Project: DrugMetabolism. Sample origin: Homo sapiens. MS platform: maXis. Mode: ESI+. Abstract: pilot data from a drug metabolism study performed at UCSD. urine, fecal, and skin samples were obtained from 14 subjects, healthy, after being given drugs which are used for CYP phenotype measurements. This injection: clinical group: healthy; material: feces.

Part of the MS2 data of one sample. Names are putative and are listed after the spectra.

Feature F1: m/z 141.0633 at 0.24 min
strong (>30%): 141.063 [precursor]
medium (5-30%): 123.052 [C4H8N2NaO+ loss of H2O]
weak (<5%): 90.920 95.054 96.039 98.985 103.057 124.035 [C4H7NNaO2+ loss of NH3] 128.984 135.949
Feature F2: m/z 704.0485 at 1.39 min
strong (>30%): 644.008 [C15H16F2N3O23+ loss of C3H5F]
medium (5-30%): 337.109 645.011 646.016
weak (<5%): 364.056 365.115 366.131 435.889 463.056 490.516 538.867 542.747 552.798 591.962 598.440 602.025 608.972 646.271 648.516
Feature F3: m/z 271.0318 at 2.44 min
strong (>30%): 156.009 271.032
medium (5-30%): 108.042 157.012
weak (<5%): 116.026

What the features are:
F1 (141.0633): Likely formula C4H10N2O2 ([M+Na]+, ion C4H10N2NaO2+). Estimated probability 0.96.
Chance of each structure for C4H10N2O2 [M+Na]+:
  2,4-Diaminobutyric acid, NCCC(N)C(=O)O, p=0.35
  none of these, p=0.65
F2 (704.0485): Level 4: C18H20F3N3O23 | [M+H]+.
F3 (271.0318): [M+H]+ of sulfamethizole (C9H10N4O2S2); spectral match. Cc1nnc(NS(=O)(=O)c2ccc(N)cc2)s1
